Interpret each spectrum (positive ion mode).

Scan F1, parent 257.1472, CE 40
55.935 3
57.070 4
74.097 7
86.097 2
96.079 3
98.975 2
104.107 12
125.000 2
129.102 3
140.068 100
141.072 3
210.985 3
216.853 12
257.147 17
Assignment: The ion is C10H22N2NaO4+. (p = 0.97). Retention 2.5 min.
Assigned peaks: 57.070 = C4H9+; 74.097 = C4H12N+; 104.107 = C5H14NO+; 140.068 = C5H11NNaO2+; 257.147 = C10H22N2NaO4+ precursor

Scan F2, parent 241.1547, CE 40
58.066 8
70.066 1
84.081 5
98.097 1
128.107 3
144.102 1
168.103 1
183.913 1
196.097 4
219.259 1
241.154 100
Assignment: The ion is C12H21N2O3+. Likely class: Carboxylic acids and derivatives. (p = 1.00). Retention 2.5 min.
Assigned peaks: 58.066 = C3H8N+; 70.066 = C4H8N+; 84.081 = C5H10N+; 98.097 = C6H12N+; 128.107 = C7H14NO+; 144.102 = C7H14NO2+ (loss of C5H7NO); 168.103 = C9H14NO2+ (loss of C3H7NO); 196.097 = C10H14NO3+ (loss of C2H7N); 241.154 = C12H21N2O3+ precursor
Possible structures (probability): N,N-dimethyl-prolyl-proline, C[N+]1(C)CCCC1C(=O)N1CCCC1C(=O)O as [M]+, p=0.30; CN(C)CCC=CC(=O)N1CCCC1C(=O)O as [M+H]+ (in silico), p=0.03; something else, p=0.67

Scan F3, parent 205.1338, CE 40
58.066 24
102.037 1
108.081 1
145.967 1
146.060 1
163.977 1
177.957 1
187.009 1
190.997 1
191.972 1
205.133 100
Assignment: C12H17N2O+; most likely C12H16N2O as [M+H]+. No structure assigned. (p = 0.93). Retention 2.5 min.
Assigned peaks: 58.066 = C3H8N+; 146.060 = C9H8NO+ (loss of C3H9N); 205.133 = C12H17N2O+ precursor
Possible structures for C12H16N2O [M+H]+ (probability): N-Methylcytisine, CN1CC2CC(C1)c1cccc(=O)n1C2, p=0.49; something else, p=0.51

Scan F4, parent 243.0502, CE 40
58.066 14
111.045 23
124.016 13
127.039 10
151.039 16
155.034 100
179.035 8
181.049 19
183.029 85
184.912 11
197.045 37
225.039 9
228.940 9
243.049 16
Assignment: The ion is C10H11O7+. (p = 0.95). Retention 2.7 min.
Assigned peaks: 111.045 = C6H7O2+; 124.016 = C6H4O3+•; 127.039 = C6H7O3+; 151.039 = C8H7O3+ (loss of C2H4O4); 155.034 = C7H7O4+ (loss of C3H4O3); 179.035 = C9H7O4+ (loss of CH2O2 + H2O); 181.049 = C9H9O4+ (loss of CH2O3); 183.029 = C8H7O5+ (loss of C2H4O2); 197.045 = C9H9O5+ (loss of CH2O2); 225.039 = C10H9O6+ (loss of H2O); 243.049 = C10H11O7+ precursor

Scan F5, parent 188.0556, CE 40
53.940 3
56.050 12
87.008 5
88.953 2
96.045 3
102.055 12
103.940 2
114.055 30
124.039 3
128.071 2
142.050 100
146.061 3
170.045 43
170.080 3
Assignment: The ion is C7H10NO5+. Likely class: Carboxylic acids and derivatives. (p = 1.00). Retention 2.7 min.
Assigned peaks: 56.050 = C3H6N+; 87.008 = C3H3O3+; 102.055 = C4H8NO2+ (loss of C3H2O3); 114.055 = C5H8NO2+ (loss of C2H2O3); 142.050 = C6H8NO3+ (loss of CH2O2); 170.045 = C7H8NO4+ (loss of H2O)

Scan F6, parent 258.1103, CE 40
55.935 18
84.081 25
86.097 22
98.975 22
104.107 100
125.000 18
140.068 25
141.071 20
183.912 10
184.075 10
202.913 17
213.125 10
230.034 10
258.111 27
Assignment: The ion is C8H21NO6P+. Likely class: Glycerophospholipids. (p = 0.97). Retention 2.7 min.
Assigned peaks: 84.081 = C5H10N+; 86.097 = C5H12N+; 104.107 = C5H14NO+; 125.000 = C2H6O4P+; 184.075 = C5H15NO4P+ (loss of C3H6O2); 258.111 = C8H21NO6P+ precursor

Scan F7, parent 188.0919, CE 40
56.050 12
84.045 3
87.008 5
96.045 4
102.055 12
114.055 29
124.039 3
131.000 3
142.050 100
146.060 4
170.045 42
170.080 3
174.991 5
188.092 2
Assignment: The ion is C8H14NO4+. Likely class: Carboxylic acids and derivatives. (p = 1.00). Retention 2.8 min.
Assigned peaks: 56.050 = C3H6N+; 87.008 = C3H3O3+; 102.055 = C4H8NO2+ (loss of C4H6O2); 114.055 = C5H8NO2+ (loss of C3H6O2); 142.050 = C6H8NO3+ (loss of C2H6O); 188.092 = C8H14NO4+ precursor

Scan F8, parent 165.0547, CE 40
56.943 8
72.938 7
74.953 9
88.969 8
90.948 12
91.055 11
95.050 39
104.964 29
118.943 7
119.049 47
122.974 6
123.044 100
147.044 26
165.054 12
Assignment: The ion is C9H9O3+. (p = 1.00). Retention 2.8 min.
Assigned peaks: 91.055 = C7H7+ (loss of C2H2O3); 95.050 = C6H7O+ (loss of C3H2O2); 119.049 = C8H7O+ (loss of CH2O2); 123.044 = C7H7O2+ (loss of C2H2O); 147.044 = C9H7O2+ (loss of H2O); 165.054 = C9H9O3+ precursor

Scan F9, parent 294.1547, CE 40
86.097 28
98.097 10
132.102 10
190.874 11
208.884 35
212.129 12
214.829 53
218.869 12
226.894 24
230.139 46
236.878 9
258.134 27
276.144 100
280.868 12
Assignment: The ion is C12H24NO7+. (p = 0.99). Retention 2.8 min.
Assigned peaks: 86.097 = C5H12N+; 98.097 = C6H12N+; 132.102 = C6H14NO2+; 212.129 = C11H18NO3+ (loss of CH6O4); 230.139 = C11H20NO4+ (loss of CH2O2 + H2O); 258.134 = C12H20NO5+ (loss of 2 H2O); 276.144 = C12H22NO6+ (loss of H2O)

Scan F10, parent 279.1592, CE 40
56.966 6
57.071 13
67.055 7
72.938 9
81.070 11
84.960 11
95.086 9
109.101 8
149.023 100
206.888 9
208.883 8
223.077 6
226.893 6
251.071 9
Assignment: The ion is C16H23O4+. Likely class: Benzene and substituted derivatives. (p = 0.99). Retention 2.8 min.
Assigned peaks: 57.071 = C4H9+; 67.055 = C5H7+; 81.070 = C6H9+; 95.086 = C7H11+; 109.101 = C8H13+; 149.023 = C8H5O3+
Possible structures for C16H22O4 [M+H]+ (probability): Dibutyl phthalate, CCCCOC(=O)c1ccccc1C(=O)OCCCC, p=0.20; Diisobutyl phthalate, CC(C)COC(=O)c1ccccc1C(=O)OCC(C)C, p=0.05; MEHP, CCCCC(CC)COC(=O)c1ccccc1C(=O)O, p=0.05; something else, p=0.70

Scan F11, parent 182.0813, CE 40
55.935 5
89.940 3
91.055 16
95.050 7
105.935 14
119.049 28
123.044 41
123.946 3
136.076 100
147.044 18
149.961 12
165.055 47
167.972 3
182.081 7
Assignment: The ion is C9H12NO3+. Likely class: Carboxylic acids and derivatives. (p = 1.00). Retention 2.9 min.
Assigned peaks: 91.055 = C7H7+ (loss of C2H5NO3); 95.050 = C6H7O+ (loss of C3H5NO2); 119.049 = C8H7O+ (loss of CH5NO2); 123.044 = C7H7O2+ (loss of C2H5NO); 136.076 = C8H10NO+ (loss of CH2O2); 147.044 = C9H7O2+ (loss of H2O + NH3); 165.055 = C9H9O3+ (loss of NH3); 182.081 = C9H12NO3+ precursor

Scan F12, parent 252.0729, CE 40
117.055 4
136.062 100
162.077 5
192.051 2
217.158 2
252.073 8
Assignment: C9H10N5O4+; most likely C9H9N5O4 as [M+H]+. No structure assigned. (p = 0.99). Retention 3.1 min.
Assigned peaks: 162.077 = C7H8N5+ (loss of C2H2O4); 252.073 = C9H10N5O4+ precursor
Possible structures for C9H9N5O4 [M+H]+ (probability): 2-(6-aminopurin-9-yl)butanedioic acid, Nc1ncnc2c1ncn2C(CC(=O)O)C(=O)O, p=0.43; 2-(9H-purin-6-ylamino)butanedioic acid, O=C(O)CC(Nc1ncnc2[nH]cnc12)C(=O)O, p=0.33; something else, p=0.24

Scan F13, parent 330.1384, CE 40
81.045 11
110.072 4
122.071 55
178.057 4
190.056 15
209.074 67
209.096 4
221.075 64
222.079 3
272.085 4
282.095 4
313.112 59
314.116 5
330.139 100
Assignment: C16H20N5OS+ fits the precursor and fragments; [M+H]+ of C16H19N5OS. Structure not assigned. Retention 3.1 min.
Assigned peaks: 81.045 = C4H5N2+; 110.072 = C5H8N3+; 122.071 = C6H8N3+; 190.056 = C10H10N2S+•; 209.074 = C10H13N2OS+; 221.075 = C11H13N2OS+; 272.085 = C14H14N3OS+ (loss of C2H6N2); 313.112 = C16H17N4OS+ (loss of NH3); 330.139 = C16H20N5OS+ precursor

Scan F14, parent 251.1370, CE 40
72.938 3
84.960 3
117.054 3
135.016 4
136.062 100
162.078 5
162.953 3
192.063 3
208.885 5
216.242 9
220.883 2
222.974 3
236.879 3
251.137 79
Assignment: The ion is C11H20N2NaO3+. This ion alone may not settle the call. (p = 0.96). Retention 3.1 min.
Assigned peaks: 135.016 = C4H4N2NaO2+; 251.137 = C11H20N2NaO3+ precursor

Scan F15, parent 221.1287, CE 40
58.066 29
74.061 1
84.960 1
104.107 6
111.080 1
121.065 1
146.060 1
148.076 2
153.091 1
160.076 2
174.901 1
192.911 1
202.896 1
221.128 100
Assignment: C12H17N2O2+; most likely C12H16N2O2 as [M+H]+. No structure assigned. (p = 0.80). Retention 3.2 min.
Assigned peaks: 58.066 = C3H8N+; 148.076 = C9H10NO+ (loss of C3H7NO); 160.076 = C10H10NO+ (loss of C2H7NO); 221.128 = C12H17N2O2+ precursor
Possible structures for C12H16N2O2 [M+H]+ (probability): O=c1cccc2n1CC1CC2CN(CO)C1, p=0.46; C[N+]1([O-])CC2CC(C1)c1cccc(=O)n1C2, p=0.03; something else, p=0.51

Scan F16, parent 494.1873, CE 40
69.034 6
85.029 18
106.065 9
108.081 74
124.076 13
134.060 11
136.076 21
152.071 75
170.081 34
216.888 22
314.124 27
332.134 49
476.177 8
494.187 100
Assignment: The ion is C20H32NO13+. Likely class: Pyridines and derivatives. (p = 1.00). Retention 3.2 min.
Assigned peaks: 69.034 = C4H5O+; 85.029 = C4H5O2+; 106.065 = C7H8N+; 108.081 = C7H10N+; 124.076 = C7H10NO+; 134.060 = C8H8NO+; 136.076 = C8H10NO+; 152.071 = C8H10NO2+; 170.081 = C8H12NO3+; 314.124 = C14H20NO7+; 332.134 = C14H22NO8+; 476.177 = C20H30NO12+ (loss of H2O); 494.187 = C20H32NO13+ precursor

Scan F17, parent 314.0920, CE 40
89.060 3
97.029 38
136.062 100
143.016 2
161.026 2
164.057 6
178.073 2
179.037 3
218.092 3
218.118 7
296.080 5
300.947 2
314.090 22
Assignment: [M+H]+ of C11H15N5O4S. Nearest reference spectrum 5'-Deoxy-5'-(methylsulfinyl)adenosine, CS(=O)CC1OC(n2cnc3c(N)ncnc32)C(O)C1O; the fit is partial, so an isomer is as likely. Belongs to Nucleosides, nucleotides, and analogues > 5'-deoxyribonucleosides. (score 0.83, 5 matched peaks). Retention 3.3 min.
Assigned peaks: 97.029 = C5H5O2+; 136.062 = C5H6N5+; 143.016 = C6H7O2S+; 164.057 = C6H6N5O+; 178.073 = C7H8N5O+; 314.090 = C11H16N5O4S+ precursor

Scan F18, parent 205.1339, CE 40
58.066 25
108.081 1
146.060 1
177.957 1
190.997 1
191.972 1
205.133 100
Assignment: C12H17N2O+; most likely C12H16N2O as [M+H]+. No structure assigned. (p = 0.93). Retention 3.5 min.
Assigned peaks: 58.066 = C3H8N+; 205.133 = C12H17N2O+ precursor
Possible structures for C12H16N2O [M+H]+ (probability): N-Methylcytisine, CN1CC2CC(C1)c1cccc(=O)n1C2, p=0.49; something else, p=0.51

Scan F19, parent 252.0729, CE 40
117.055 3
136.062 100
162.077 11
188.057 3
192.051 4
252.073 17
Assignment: C9H10N5O4+; most likely C9H9N5O4 as [M+H]+. No structure assigned. (p = 0.99). Retention 3.8 min.
Assigned peaks: 162.077 = C7H8N5+ (loss of C2H2O4); 192.051 = C7H6N5O2+ (loss of C2H4O2); 252.073 = C9H10N5O4+ precursor
Possible structures for C9H9N5O4 [M+H]+ (probability): 2-(6-aminopurin-9-yl)butanedioic acid, Nc1ncnc2c1ncn2C(CC(=O)O)C(=O)O, p=0.43; 2-(9H-purin-6-ylamino)butanedioic acid, O=C(O)CC(Nc1ncnc2[nH]cnc12)C(=O)O, p=0.33; something else, p=0.24

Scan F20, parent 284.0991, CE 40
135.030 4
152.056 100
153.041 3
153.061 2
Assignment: C10H14N5O5+; most likely C10H13N5O5 as [M+H]+. No structure assigned. Likely class: Purine nucleosides. (p = 1.00). Retention 4.0 min.
Assigned peaks: 152.056 = C5H6N5O+
Possible structures for C10H13N5O5 [M+H]+ (probability): Guanosine, Nc1nc2c(ncn2C2OC(CO)C(O)C2O)c(=O)[nH]1, p=0.38; something else, p=0.62

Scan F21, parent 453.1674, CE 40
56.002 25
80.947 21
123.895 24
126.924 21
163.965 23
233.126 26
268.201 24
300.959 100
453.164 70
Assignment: Unknown. Retention 4.1 min.

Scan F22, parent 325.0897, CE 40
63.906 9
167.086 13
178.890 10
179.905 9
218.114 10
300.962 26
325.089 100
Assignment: No annotation. Retention 4.1 min.

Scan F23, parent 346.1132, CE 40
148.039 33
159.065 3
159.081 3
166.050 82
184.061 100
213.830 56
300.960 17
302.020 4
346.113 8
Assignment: C14H20NO9+; most likely C14H19NO9 as [M+H]+. No structure assigned. (p = 0.96). Retention 4.5 min.
Assigned peaks: 148.039 = C8H6NO2+; 166.050 = C8H8NO3+; 184.061 = C8H10NO4+; 346.113 = C14H20NO9+ precursor

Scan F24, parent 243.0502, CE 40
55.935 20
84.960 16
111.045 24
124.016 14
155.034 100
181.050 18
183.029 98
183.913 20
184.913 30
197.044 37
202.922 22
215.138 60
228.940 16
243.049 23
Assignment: The ion is C10H11O7+. (p = 0.95). Retention 4.6 min.
Assigned peaks: 111.045 = C6H7O2+; 124.016 = C6H4O3+•; 155.034 = C7H7O4+ (loss of C3H4O3); 181.050 = C9H9O4+ (loss of CH2O3); 183.029 = C8H7O5+ (loss of C2H4O2); 197.044 = C9H9O5+ (loss of CH2O2); 243.049 = C10H11O7+ precursor

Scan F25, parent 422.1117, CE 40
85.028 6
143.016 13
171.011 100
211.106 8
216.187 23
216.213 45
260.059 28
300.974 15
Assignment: C16H24NO10S+; most likely C16H23NO10S as [M+H]+. No structure assigned. (p = 0.91). Retention 4.6 min.
Assigned peaks: 85.028 = C4H5O2+; 143.016 = C6H7O2S+; 171.011 = C7H7O3S+; 260.059 = C10H14NO5S+

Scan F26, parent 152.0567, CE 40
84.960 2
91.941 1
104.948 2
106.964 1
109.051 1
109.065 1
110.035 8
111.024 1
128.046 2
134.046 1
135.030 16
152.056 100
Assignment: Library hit: guanine; C5H5N5O; [M+H]+; Nc1nc(O)c2[nH]cnc2n1. Class: Organoheterocyclic compounds > Imidazopyrimidines. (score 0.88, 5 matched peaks). Retention 4.6 min.
Assigned peaks: 109.051 = C4H5N4+ (loss of HNCO); 110.035 = C4H4N3O+ (loss of CH2N2); 134.046 = C5H4N5+ (loss of H2O); 135.030 = C5H3N4O+ (loss of NH3); 152.056 = C5H6N5O+ precursor

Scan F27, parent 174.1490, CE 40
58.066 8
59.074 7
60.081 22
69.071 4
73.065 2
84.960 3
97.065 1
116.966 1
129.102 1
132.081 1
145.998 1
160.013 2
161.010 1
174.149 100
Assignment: The ion is C9H20NO2+. Likely class: Carboxylic acids and derivatives. (p = 1.00). Retention 4.6 min.
Assigned peaks: 58.066 = C3H8N+; 60.081 = C3H10N+; 69.071 = C5H9+; 73.065 = C4H9O+; 174.149 = C9H20NO2+ precursor

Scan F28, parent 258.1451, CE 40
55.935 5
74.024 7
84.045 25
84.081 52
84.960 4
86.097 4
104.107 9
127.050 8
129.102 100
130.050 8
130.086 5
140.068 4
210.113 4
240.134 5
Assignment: Tentative composition C11H20N3O4+. Likely class: Carboxylic acids and derivatives. (p = 0.66). Retention 4.7 min.
Assigned peaks: 74.024 = C2H4NO2+; 84.045 = C4H6NO+; 84.081 = C5H10N+; 104.107 = C5H14NO+; 127.050 = C5H7N2O2+; 129.102 = C6H13N2O+; 130.050 = C5H8NO3+; 130.086 = C6H12NO2+; 240.134 = C11H18N3O3+ (loss of H2O)

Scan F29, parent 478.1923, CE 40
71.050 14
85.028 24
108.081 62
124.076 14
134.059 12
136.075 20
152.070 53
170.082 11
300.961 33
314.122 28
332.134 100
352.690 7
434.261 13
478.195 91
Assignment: The ion is C20H32NO12+. (p = 0.94). Retention 4.7 min.
Assigned peaks: 71.050 = C4H7O+; 85.028 = C4H5O2+; 108.081 = C7H10N+; 124.076 = C7H10NO+; 134.059 = C8H8NO+; 136.075 = C8H10NO+; 152.070 = C8H10NO2+; 170.082 = C8H12NO3+; 332.134 = C14H22NO8+; 478.195 = C20H32NO12+ precursor

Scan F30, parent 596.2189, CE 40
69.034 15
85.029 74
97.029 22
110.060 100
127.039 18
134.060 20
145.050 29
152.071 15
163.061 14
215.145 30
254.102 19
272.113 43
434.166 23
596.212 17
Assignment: The ion is C24H38NO16+. (p = 1.00). Retention 4.7 min.
Assigned peaks: 69.034 = C4H5O+; 85.029 = C4H5O2+; 97.029 = C5H5O2+; 110.060 = C6H8NO+; 127.039 = C6H7O3+; 134.060 = C8H8NO+; 145.050 = C6H9O4+; 152.071 = C8H10NO2+; 163.061 = C6H11O5+; 254.102 = C12H16NO5+; 272.113 = C12H18NO6+; 434.166 = C18H28NO11+

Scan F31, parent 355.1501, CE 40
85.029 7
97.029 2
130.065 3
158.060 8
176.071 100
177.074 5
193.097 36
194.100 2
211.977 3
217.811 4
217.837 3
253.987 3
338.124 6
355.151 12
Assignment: C16H23N2O7+; most likely C16H22N2O7 as [M+H]+. No structure assigned. (p = 0.92). Retention 4.7 min.
Assigned peaks: 85.029 = C4H5O2+; 158.060 = C10H8NO+; 176.071 = C10H10NO2+; 193.097 = C10H13N2O2+; 338.124 = C16H20NO7+ (loss of NH3); 355.151 = C16H23N2O7+ precursor

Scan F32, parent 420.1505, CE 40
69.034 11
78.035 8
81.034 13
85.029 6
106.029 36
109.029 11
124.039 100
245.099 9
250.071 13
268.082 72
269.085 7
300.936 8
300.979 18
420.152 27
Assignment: C17H26NO11+; most likely C17H25NO11 as [M+H]+. No structure assigned. Likely class: Fatty Acyls. (p = 0.97). Retention 4.7 min.
Assigned peaks: 69.034 = C4H5O+; 78.035 = C5H4N+; 81.034 = C5H5O+; 85.029 = C4H5O2+; 106.029 = C6H4NO+; 109.029 = C6H5O2+; 124.039 = C6H6NO2+; 268.082 = C12H14NO6+; 420.152 = C17H26NO11+ precursor
Possible structures for C17H25NO11 [M+H]+ (probability): O=C(OCC1OC(OCC(O)C(O)C(O)CO)C(O)C(O)C1O)c1cccnc1 (in silico), p=0.16; O=C(OCC1OC(OC(C(O)CO)C(O)CO)C(O)C(O)C1O)c1cccnc1 (in silico), p=0.03; O=C(OCC1OC(OC(CO)C(O)C(O)CO)C(O)C(O)C1O)c1cccnc1 (in silico), p=0.03; something else, p=0.78

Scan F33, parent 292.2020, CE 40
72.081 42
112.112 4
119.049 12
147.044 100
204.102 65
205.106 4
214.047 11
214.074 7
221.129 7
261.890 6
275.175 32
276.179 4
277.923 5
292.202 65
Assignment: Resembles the [M+H]+ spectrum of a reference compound (NCCCCNCCCNC(=O)C=Cc1ccccc1, m/z 276.2070); the precursor differs by +O. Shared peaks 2, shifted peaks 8. Likely C16H25N3O2, observed as [M+H]+. Most simply an extra oxygen (hydroxylated or oxidized form), position undetermined. The link is tentative. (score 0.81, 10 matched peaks). Retention 4.7 min.
Assigned peaks: 72.081 = C4H10N+; 112.112 = C7H14N+; 119.049 = C8H7O+; 147.044 = C9H7O2+; 204.102 = C12H14NO2+ (loss of C4H12N2); 221.129 = C12H17N2O2+ (loss of C4H9N); 275.175 = C16H23N2O2+ (loss of NH3); 292.202 = C16H26N3O2+ precursor

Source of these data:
Sample origin: Triticum aestivum
MS platform: Thermo Q Exactive HF-X Orbitrap
Strain: Zhoumai 22
Material: grain
Extract: 80% methanol
Method: positive polarity, C18
Run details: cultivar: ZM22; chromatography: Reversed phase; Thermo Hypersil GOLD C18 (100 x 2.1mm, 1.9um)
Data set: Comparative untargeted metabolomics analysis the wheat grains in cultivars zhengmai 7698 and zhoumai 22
